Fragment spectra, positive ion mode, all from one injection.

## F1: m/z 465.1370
{216.0755, 66} C11H13NaO3+•; {217.0834, 185} C11H14NaO3+; {227.0525, 41} C8H12NaO6+; {271.0422, 59} C9H12NaO8+ (loss of C11H14O3); {379.1360, 103} C17H24NaO8+ (loss of C3H2O3); {403.1369, 17}; {421.1465, 567} C19H26NaO9+ (loss of CO2); {465.1365, 1000} C20H26NaO11+ (precursor)
ID: Likely formula C20H26O11 ([M+Na]+, ion C20H26NaO11+). It comes off at 5.4 min.
Chance of each structure for C20H26O11 [M+Na]+: CC=Cc1cc(OC)c(OC2OC(COC(=O)CC(=O)O)C(O)C(O)C2O)c(OC)c1 (in silico): 18% | other: 82%

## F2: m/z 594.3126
{85.0288, 131} C4H5O2+; {105.0185, 314} C3H5O4+; {127.0387, 321} C6H7O3+; {145.0496, 160} C6H9O4+; {195.1380, 404} C12H19O2+; {213.1480, 293} C12H21O3+; {257.1899, 125} C18H25O+; {275.2004, 1000} C18H27O2+; {293.2109, 320} C18H29O3+; {332.0854, 138}
ID: Likely formula C27H44O13 ([M+NH4]+, ion C27H48NO13+). It comes off at 5.5 min.

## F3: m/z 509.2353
{271.0419, 10} C9H12NaO8+; {287.0371, 14} C9H12NaO9+; {289.0527, 144} C9H14NaO9+; {333.0872, 14}; {337.2721, 10}; {423.2353, 42} C21H36NaO7+ (loss of C3H2O3); {447.2357, 11} C23H36NaO7+ (loss of CH2O3); {465.2461, 201} C23H38NaO8+ (loss of CO2); {491.2250, 59} C24H36NaO9+ (loss of H2O); {509.2357, 1000} C24H38NaO10+ (precursor)
ID: Likely formula C24H38O10 ([M+Na]+, ion C24H38NaO10+). It comes off at 5.6 min.

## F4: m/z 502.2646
{85.0289, 83} C4H5O2+; {105.0186, 82} C3H5O4+; {127.0390, 152} C6H7O3+; {145.0494, 100} C6H9O4+; {145.1011, 380} C11H13+; {159.1168, 272} C12H15+; {199.1480, 72} C15H19+; {201.1637, 1000} C15H21+; {203.1795, 94} C15H23+; {219.1741, 177} C15H23O+
ID: Likely formula C24H36O10 ([M+NH4]+, ion C24H40NO10+). Likely class: Prenol lipids. It comes off at 5.7 min.

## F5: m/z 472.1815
{85.0289, 528} C4H5O2+; {87.0081, 87} C3H3O3+; {97.0288, 329} C5H5O2+; {99.0443, 99} C5H7O2+; {105.0185, 577} C3H5O4+; {109.0286, 220} C6H5O2+; {127.0390, 1000} C6H7O3+; {145.0494, 665} C6H9O4+; {159.0287, 232} C6H7O5+; {231.0497, 311} C9H11O7+
ID: Likely formula C21H26O11 ([M+NH4]+, ion C21H30NO11+). It comes off at 5.7 min.

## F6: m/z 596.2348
{105.0187, 351} C3H5O4+; {127.0389, 449} C6H7O3+; {163.0388, 1000} C9H7O3+; {195.1380, 494} C12H19O2+; {213.1480, 455} C12H21O3+; {231.0495, 207} C9H11O7+; {261.2212, 467} C18H29O+; {277.2163, 485} C18H29O2+; {295.2263, 317} C18H31O3+; {411.0917, 548} C18H19O11+ (loss of C10H19NO2)
ID: Likely formula C28H34O13 ([M+NH4]+, ion C28H38NO13+). It comes off at 5.8 min.

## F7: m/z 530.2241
{85.0288, 456} C4H5O2+; {103.0391, 489} C4H7O3+; {123.0443, 157} C7H7O2+; {127.0390, 802} C6H7O3+; {145.0494, 1000} C6H9O4+; {163.0600, 875} C6H11O5+; {219.1738, 144} C15H23O+; {271.0808, 123} C12H15O7+; {307.1032, 162} C12H19O9+; {334.2948, 143}
ID: Likely formula C24H32O12 ([M+NH4]+, ion C24H36NO12+). It comes off at 5.8 min.

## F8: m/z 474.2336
{57.0706, 512} C4H9+; {85.0289, 180} C4H5O2+; {85.0653, 240} C5H9O+; {97.0288, 108} C5H5O2+; {103.0757, 121} C5H11O2+; {109.0286, 122} C6H5O2+; {127.0390, 356} C6H7O3+; {145.0495, 170} C6H9O4+; {229.1069, 577} C11H17O5+; {247.1174, 1000} C11H19O6+
ID: Ion formula C22H36NO10+; adduct and structure open. Likely class: Saccharolipids. It comes off at 5.8 min.

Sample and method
Source: Tanacetum parthenium
Acquired on: Orbitrap Fusion
Setting: botanical garden, adult live plants
Material: flower
Study: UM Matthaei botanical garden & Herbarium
